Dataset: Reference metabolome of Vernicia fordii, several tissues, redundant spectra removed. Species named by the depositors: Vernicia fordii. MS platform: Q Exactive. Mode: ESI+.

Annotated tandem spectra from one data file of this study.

MsmsSpectrum(title=1, parentMz=409.2734, precursorCharge="1+", ce=27.5, data=[(67.055, 69, "C5H7+"), (71.050, 107, "C4H7O+"), (81.070, 111, "C6H9+"), (91.055, 84, "C7H7+"), (93.070, 123, "C7H9+"), (95.086, 218, "C7H11+"), (105.070, 186, "C8H9+"), (107.086, 116, "C8H11+"), (109.101, 84, "C8H13+"), (119.086, 126, "C9H11+"), (121.101, 167, "C9H13+"), (123.081, 122, "C8H11O+"), (145.101, 98, "C11H13+"), (147.116, 83, "C11H15+"), (151.075, 999, "C9H11O2+"), (177.091, 129, "C11H13O2+"), (189.091, 190, "C12H13O2+"), (191.107, 409, "C12H15O2+"), (203.107, 109, "C13H15O2+"), (205.122, 72, "C13H17O2+"), (217.123, 103, "C14H17O2+"), (409.270, 251, "C27H37O3+ precursor")])
ID: Ion formula C27H37O3+; adduct and structure open. Confidence 1.00.

MsmsSpectrum(title=2, parentMz=409.2736, precursorCharge="1+", ce=27.5, data=[(67.055, 223, "C5H7+"), (79.055, 251, "C6H7+"), (81.071, 368, "C6H9+"), (91.055, 379, "C7H7+"), (93.070, 462, "C7H9+"), (95.050, 444, "C6H7O+"), (95.086, 255, "C7H11+"), (105.070, 999, "C8H9+"), (107.086, 247, "C8H11+"), (119.086, 649, "C9H11+"), (121.101, 186, "C9H13+"), (131.085, 241, "C10H11+"), (133.101, 234, "C10H13+"), (145.101, 433, "C11H13+"), (147.117, 448, "C11H15+"), (157.101, 208, "C12H13+"), (159.116, 186, "C12H15+"), (165.091, 298, "C10H13O2+"), (175.112, 285, "C12H15O+"), (183.117, 187, "C14H15+"), (221.153, 625, "C14H21O2+"), (409.272, 559, "C27H37O3+ precursor")])
ID: Ion formula C27H37O3+; adduct and structure open. Confidence 0.99.

MsmsSpectrum(title=3, parentMz=409.3464, precursorCharge="1+", ce=27.5, data=[(67.055, 165, "C5H7+"), (69.071, 210, "C5H9+"), (81.070, 306, "C6H9+"), (93.070, 301, "C7H9+"), (95.086, 623, "C7H11+"), (105.070, 252, "C8H9+"), (107.086, 507, "C8H11+"), (109.102, 327, "C8H13+"), (119.086, 279, "C9H11+"), (121.101, 435, "C9H13+"), (133.101, 302, "C10H13+"), (135.117, 218, "C10H15+"), (147.117, 212, "C11H15+"), (149.132, 380, "C11H17+"), (163.148, 262, "C12H19+"), (175.148, 224, "C13H19+"), (177.164, 446, "C13H21+"), (187.148, 181, "C14H19+"), (189.164, 168, "C14H21+"), (203.179, 999, "C15H23+"), (205.159, 599, "C14H21O+"), (409.347, 931, "C29H45O+ precursor")])
ID: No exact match. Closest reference: Katonic acid, CC1(C(=O)O)CCC2(C)CCC3(C)C(=CCC4C5(C)CCC(O)C(C)(C)C5CCC43C)C2C1 ([M+H-H2O]+ 439.3571), shifted by -30.0106 (-CH2O). That gives C29H45O+. Treat the relationship as a lead only.

MsmsSpectrum(title=4, parentMz=409.3465, precursorCharge="1+", ce=27.5, data=[(67.055, 278, "C5H7+"), (81.071, 959, "C6H9+"), (93.070, 882, "C7H9+"), (95.086, 933, "C7H11+"), (105.070, 541, "C8H9+"), (107.086, 732, "C8H11+"), (109.101, 539, "C8H13+"), (119.086, 939, "C9H11+"), (121.101, 672, "C9H13+"), (123.117, 311, "C9H15+"), (133.101, 445, "C10H13+"), (135.117, 444, "C10H15+"), (145.101, 273, "C11H13+"), (147.117, 365, "C11H15+"), (149.133, 835, "C11H17+"), (159.117, 365, "C12H15+"), (161.133, 370, "C12H17+"), (163.148, 311, "C12H19+"), (173.133, 240, "C13H17+"), (189.164, 307, "C14H21+"), (217.195, 354, "C16H25+"), (409.347, 999, "C29H45O+ precursor")])
ID: Ion formula C29H45O+; adduct and structure open. Confidence 0.99.

MsmsSpectrum(title=5, parentMz=409.3826, precursorCharge="1+", ce=27.5, data=[(55.055, 189, "C4H7+"), (67.055, 234, "C5H7+"), (69.071, 462, "C5H9+"), (81.071, 719, "C6H9+"), (83.086, 189, "C6H11+"), (93.070, 238, "C7H9+"), (95.086, 709, "C7H11+"), (105.070, 226, "C8H9+"), (107.086, 348, "C8H11+"), (109.101, 502, "C8H13+"), (119.086, 215, "C9H11+"), (121.101, 334, "C9H13+"), (123.117, 262, "C9H15+"), (133.101, 228, "C10H13+"), (135.117, 223, "C10H15+"), (137.133, 158, "C10H17+"), (147.117, 182, "C11H15+"), (149.133, 203, "C11H17+"), (159.117, 149, "C12H15+"), (161.132, 149, "C12H17+"), (163.148, 152, "C12H19+"), (409.383, 999, "C30H49+ precursor")])
ID: Ion formula C30H49+; adduct and structure open. Confidence 1.00.

MsmsSpectrum(title=6, parentMz=411.1070, precursorCharge="1+", ce=27.5, data=[(68.998, 89, "C3HO2+"), (107.049, 999, "C7H7O+"), (119.049, 229, "C8H7O+"), (139.039, 156, "C7H7O3+"), (147.044, 176, "C9H7O2+"), (151.039, 157, "C8H7O3+"), (163.039, 119, "C9H7O3+"), (167.034, 111, "C8H7O4+"), (175.039, 110, "C10H7O3+"), (179.034, 405, "C9H7O4+"), (191.034, 192, "C10H7O4+"), (193.050, 175, "C10H9O4+"), (203.034, 255, "C11H7O4+"), (231.065, 412, "C13H11O4+"), (243.065, 141, "C14H11O4+"), (245.045, 191, "C13H9O5+"), (257.045, 117, "C14H9O5+"), (267.065, 197, "C16H11O4+"), (275.055, 217, "C14H11O6+"), (285.076, 414, "C16H13O5+"), (287.055, 885, "C15H11O6+"), (393.097, 156, "C22H17O7+ (loss of H2O)")])
ID: Ion formula C22H19O8+; adduct and structure open. Confidence 0.98.

MsmsSpectrum(title=7, parentMz=411.1070, precursorCharge="1+", ce=27.5, data=[(68.998, 89, "C3HO2+"), (107.049, 999, "C7H7O+"), (119.049, 229, "C8H7O+"), (139.039, 156, "C7H7O3+"), (147.044, 176, "C9H7O2+"), (151.039, 157, "C8H7O3+"), (163.039, 119, "C9H7O3+"), (167.034, 111, "C8H7O4+"), (175.039, 110, "C10H7O3+"), (179.034, 405, "C9H7O4+"), (191.034, 192, "C10H7O4+"), (193.050, 175, "C10H9O4+"), (203.034, 255, "C11H7O4+"), (231.065, 412, "C13H11O4+"), (243.065, 141, "C14H11O4+"), (245.045, 191, "C13H9O5+"), (257.045, 117, "C14H9O5+"), (267.065, 197, "C16H11O4+"), (275.055, 217, "C14H11O6+"), (285.076, 414, "C16H13O5+"), (287.055, 885, "C15H11O6+"), (393.097, 156, "C22H17O7+ (loss of H2O)")])
ID: Ion formula C22H19O8+; adduct and structure open. Confidence 0.98.

MsmsSpectrum(title=8, parentMz=411.1985, precursorCharge="1+", ce=27.5, data=[(55.055, 19, "C4H7+"), (70.040, 15), (83.050, 25, "C5H7O+"), (83.086, 17, "C6H11+"), (107.049, 39, "C7H7O+"), (109.029, 10, "C6H5O2+"), (119.049, 11, "C8H7O+"), (147.044, 22, "C9H7O2+"), (151.111, 15, "C10H15O+"), (163.039, 8, "C9H7O3+"), (165.055, 11, "C9H9O3+"), (167.143, 40, "C11H19O+"), (179.034, 12, "C9H7O4+"), (203.053, 18, "C6H12NaO6+"), (209.153, 16, "C13H21O2+"), (231.065, 12), (231.135, 40, "C13H20NaO2+"), (259.060, 10), (275.055, 10), (285.076, 20), (287.055, 31), (411.199, 999, "C19H32NaO8+ precursor")])
ID: Ion C19H32NaO8+, likely [M+Na]+ of C19H32O8; structure open. Confidence 0.95.

MsmsSpectrum(title=9, parentMz=411.1986, precursorCharge="1+", ce=27.5, data=[(55.055, 11, "C4H7+"), (83.050, 20, "C5H7O+"), (83.086, 15, "C6H11+"), (107.049, 22, "C7H7O+"), (109.101, 10, "C8H13+"), (119.049, 8, "C8H7O+"), (121.102, 6, "C9H13+"), (123.044, 8, "C7H7O2+"), (125.097, 7, "C8H13O+"), (147.044, 8, "C9H7O2+"), (151.112, 22, "C10H15O+"), (167.143, 43, "C11H19O+"), (179.033, 7, "C9H7O4+"), (203.035, 6, "C11H7O4+"), (203.053, 22, "C6H12NaO6+"), (209.154, 17, "C13H21O2+"), (231.065, 8), (231.136, 42, "C13H20NaO2+"), (249.146, 7, "C13H22NaO3+"), (285.076, 9), (287.057, 15), (411.199, 999, "C19H32NaO8+ precursor")])
ID: Ion C19H32NaO8+, likely [M+Na]+ of C19H32O8; structure open. Confidence 0.98.

MsmsSpectrum(title=10, parentMz=411.2739, precursorCharge="1+", ce=27.5, data=[(55.055, 722, "C4H7+"), (57.034, 175, "C3H5O+"), (67.055, 725, "C5H7+"), (69.071, 305, "C5H9+"), (79.055, 641, "C6H7+"), (81.071, 999, "C6H9+"), (83.086, 294, "C6H11+"), (91.055, 227, "C7H7+"), (93.070, 536, "C7H9+"), (95.086, 183, "C7H11+"), (97.102, 402, "C7H13+"), (107.086, 467, "C8H11+"), (121.101, 158, "C9H13+"), (125.096, 357, "C8H13O+"), (149.132, 390, "C11H17+"), (159.117, 165, "C12H15+"), (177.128, 141, "C12H17O+"), (195.138, 213, "C12H19O2+"), (199.133, 490, "C11H19O3+"), (269.174, 571, "C15H25O4+"), (393.263, 207, "C23H37O5+ (loss of H2O)"), (411.274, 794, "C23H39O6+ precursor")])
ID: Ion formula C23H39O6+; adduct and structure open. Confidence 0.98.

MsmsSpectrum(title=11, parentMz=411.2740, precursorCharge="1+", ce=27.5, data=[(55.055, 647, "C4H7+"), (57.034, 182, "C3H5O+"), (67.055, 695, "C5H7+"), (69.071, 297, "C5H9+"), (79.055, 610, "C6H7+"), (81.071, 970, "C6H9+"), (83.086, 329, "C6H11+"), (91.055, 239, "C7H7+"), (93.070, 514, "C7H9+"), (95.086, 212, "C7H11+"), (97.102, 461, "C7H13+"), (107.086, 450, "C8H11+"), (121.101, 216, "C9H13+"), (125.096, 379, "C8H13O+"), (149.132, 377, "C11H17+"), (159.117, 213, "C12H15+"), (177.127, 154, "C12H17O+"), (195.138, 254, "C12H19O2+"), (199.133, 513, "C11H19O3+"), (269.175, 673, "C15H25O4+"), (393.263, 251, "C23H37O5+ (loss of H2O)"), (411.274, 999, "C23H39O6+ precursor")])
ID: Ion formula C23H39O6+; adduct and structure open. Likely class: Fatty Acyls. Confidence 0.98.

MsmsSpectrum(title=12, parentMz=412.2171, precursorCharge="1+", ce=27.5, data=[(55.019, 61, "C3H3O+"), (57.034, 177, "C3H5O+"), (61.029, 179, "C2H5O2+"), (69.034, 322, "C4H5O+"), (71.050, 62, "C4H7O+"), (73.029, 855, "C3H5O2+"), (81.034, 64, "C5H5O+"), (85.029, 999, "C4H5O2+"), (97.029, 561, "C5H5O2+"), (99.045, 56, "C5H7O2+"), (109.029, 94, "C6H5O2+"), (115.039, 271, "C5H7O3+"), (124.039, 371), (127.039, 325, "C6H7O3+"), (133.050, 382, "C5H9O4+"), (139.039, 138, "C7H7O3+"), (145.049, 539, "C6H9O4+"), (163.060, 248, "C6H11O5+"), (223.059, 68, "C11H11O5+"), (241.071, 74), (259.081, 132), (263.148, 65, "C12H23O6+")])
ID: Ion formula C17H34NO10+; adduct and structure open. Confidence 1.00.

MsmsSpectrum(title=13, parentMz=412.2174, precursorCharge="1+", ce=27.5, data=[(55.019, 96, "C3H3O+"), (55.055, 240, "C4H7+"), (57.034, 175, "C3H5O+"), (61.029, 131, "C2H5O2+"), (69.034, 368, "C4H5O+"), (73.029, 957, "C3H5O2+"), (81.034, 82, "C5H5O+"), (83.086, 474, "C6H11+"), (85.029, 999, "C4H5O2+"), (95.050, 77, "C6H7O+"), (97.029, 558, "C5H5O2+"), (99.044, 71, "C5H7O2+"), (109.029, 90, "C6H5O2+"), (115.039, 386, "C5H7O3+"), (127.039, 335, "C6H7O3+"), (133.050, 423, "C5H9O4+"), (145.050, 504, "C6H9O4+"), (155.070, 99, "C8H11O3+"), (163.060, 360, "C6H11O5+"), (173.081, 121, "C8H13O4+"), (241.071, 91), (259.081, 120)])
ID: [M+NH4]+ of C17H30O10: 3-Hexenylvicianoside, CCC=CCCOC1OC(COC2OCC(O)C(O)C2O)C(O)C(O)C1O, or an isomer much like it. Likely class: Fatty Acyls. Confidence 0.94.
Chance of each structure for C17H30O10 [M+NH4]+: 3-Hexenylvicianoside, CCC=CCCOC1OC(COC2OCC(O)C(O)C2O)C(O)C(O)C1O (20%); something else (80%)

MsmsSpectrum(title=14, parentMz=412.2175, precursorCharge="1+", ce=27.5, data=[(57.034, 91, "C3H5O+"), (69.034, 36), (69.071, 103, "C5H9+"), (71.050, 672, "C4H7O+"), (73.029, 26), (75.045, 51, "C3H7O2+"), (83.050, 88, "C5H7O+"), (85.029, 999, "C4H5O2+"), (87.045, 35), (97.029, 50, "C5H5O2+"), (99.045, 31), (111.045, 56, "C6H7O2+"), (123.044, 57, "C7H7O2+"), (127.039, 62, "C6H7O3+"), (129.055, 492, "C6H9O3+"), (138.055, 29), (145.049, 67, "C6H9O4+"), (147.065, 280, "C6H11O4+"), (163.060, 28), (164.092, 66, "C6H14NO4+"), (250.108, 27), (309.115, 51)])
ID: Ion C17H34NO10+, likely [M+NH4]+ of C17H30O10; structure open. Confidence 0.98.
Chance of each structure for C17H30O10 [M+NH4]+: C=C(C)CCOC1OC(COC2OC(C)C(O)C(O)C2O)C(O)C(O)C1O (in silico) (11%); C=CC(C)(C)OC1OC(COC2OC(C)C(O)C(O)C2O)C(O)C(O)C1O (6%); C=C(C)CCOC1OC(CO)C(O)C(O)C1OC1OC(C)C(O)C(O)C1O (in silico) (4%); something else (79%)

MsmsSpectrum(title=15, parentMz=412.3420, precursorCharge="1+", ce=27.5, data=[(67.055, 105, "C5H7+"), (79.055, 114, "C6H7+"), (81.071, 112, "C6H9+"), (82.066, 44, "C5H8N+"), (91.055, 60, "C7H7+"), (93.070, 205, "C7H9+"), (94.066, 173, "C6H8N+"), (95.086, 188, "C7H11+"), (97.065, 47, "C6H9O+"), (105.070, 97, "C8H9+"), (110.097, 107, "C7H12N+"), (111.081, 143, "C7H11O+"), (122.097, 312, "C8H12N+"), (123.081, 230, "C8H11O+"), (128.107, 346, "C7H14NO+"), (140.107, 999, "C8H14NO+"), (141.091, 100, "C8H13O2+"), (158.118, 86, "C8H16NO2+"), (272.258, 80, "C16H34NO2+"), (382.332, 62, "C23H44NO3+ (loss of CH2O)"), (394.331, 150, "C24H44NO3+ (loss of H2O)"), (412.342, 144, "C24H46NO4+ precursor")])
ID: Ion formula C24H46NO4+; adduct and structure open. Confidence 0.93.

MsmsSpectrum(title=16, parentMz=413.1413, precursorCharge="1+", ce=27.5, data=[(74.061, 19, "C3H8NO+"), (85.029, 10, "C4H5O2+"), (102.055, 12, "C4H8NO2+"), (119.035, 19, "C5H3N4+"), (120.066, 87, "C4H10NO3+ (piece *NC(C(=O)O)C(C)O)"), (136.062, 999, "C5H6N5+ protonated adenine"), (137.046, 17), (137.066, 10), (146.060, 10), (162.041, 595, "C6H4N5O+"), (268.104, 14), (281.099, 542, "C10H13N6O4+ (piece *n1cnc2c(NC(=O)NC(C(=O)O)C(C)O)ncnc21)"), (282.102, 11), (413.142, 106, "C15H21N6O8+ precursor")])
ID: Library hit: N6-Threonylcarbamoyladenosine; C15H20N6O8; [M+H]+; O=C(Nc1ncnc2c1ncn2C1OC(CO)C(O)C1O)NC(C(=O)O)C(C)O.

MsmsSpectrum(title=17, parentMz=413.2146, precursorCharge="1+", ce=27.5, data=[(67.055, 6), (69.034, 5), (70.066, 7), (81.070, 5), (85.029, 7), (93.070, 5), (107.086, 5), (109.101, 5), (123.044, 6), (137.096, 5), (234.113, 5), (251.125, 7), (251.164, 5), (383.204, 285, "C18H32NaO7+ (loss of CH2O)"), (384.206, 9), (413.214, 999, "C19H34NaO8+ precursor")])
ID: Ion C19H34NaO8+, likely [M+Na]+ of C19H34O8; structure open. Confidence 0.95.

MsmsSpectrum(title=18, parentMz=414.1619, precursorCharge="1+", ce=27.5, data=[(69.034, 32), (81.034, 13), (85.029, 22), (97.029, 10), (99.044, 10), (136.062, 999, "C5H6N5+"), (137.067, 12), (153.018, 21), (414.167, 23, "C16H24N5O8+ precursor")])
ID: Ion C16H24N5O8+, likely [M+H]+ of C16H23N5O8; structure open. Confidence 0.98.

MsmsSpectrum(title=19, parentMz=414.2483, precursorCharge="1+", ce=27.5, data=[(69.034, 76, "C4H5O+"), (69.071, 56, "C5H9+"), (81.070, 56, "C6H9+"), (85.029, 81, "C4H5O2+"), (95.050, 66, "C6H7O+"), (97.029, 55, "C5H5O2+"), (105.070, 94, "C8H9+"), (107.086, 160, "C8H11+"), (108.081, 74, "C7H10N+"), (109.065, 64, "C7H9O+"), (109.101, 61, "C8H13+"), (121.101, 107, "C9H13+"), (133.101, 999, "C10H13+"), (135.081, 126, "C9H11O+"), (137.096, 560, "C9H13O+"), (149.132, 126, "C11H17+"), (173.133, 72, "C13H17+"), (191.143, 603, "C13H19O+"), (209.154, 332, "C13H21O2+"), (216.174, 118, "C15H22N+"), (234.185, 394, "C15H24NO+"), (396.236, 101)])
ID: Ion C21H36NO7+, likely [M+H]+ of C21H35NO7; structure open. Confidence 0.77.

MsmsSpectrum(title=20, parentMz=417.1179, precursorCharge="1+", ce=27.5, data=[(95.050, 152, "C6H7O+"), (103.054, 37), (105.070, 85, "C8H9+"), (108.021, 141, "C6H4O2+•"), (123.044, 75, "C7H7O2+"), (131.049, 57, "C9H7O+"), (132.057, 40), (133.065, 81, "C9H9O+"), (151.039, 234, "C8H7O3+"), (161.060, 188, "C10H9O2+"), (163.039, 44, "C9H7O3+"), (167.070, 104, "C9H11O3+"), (177.055, 50, "C10H9O3+"), (179.034, 999, "C9H7O4+"), (191.070, 106, "C11H11O3+"), (192.078, 197, "C11H12O3+•"), (193.050, 41, "C10H9O4+"), (193.086, 152, "C11H13O3+"), (207.029, 625, "C10H7O5+"), (387.106, 41), (399.107, 213, "C21H19O8+ (loss of H2O)"), (417.117, 386, "C21H21O9+ precursor")])
ID: Ion formula C21H21O9+; adduct and structure open. Confidence 1.00.
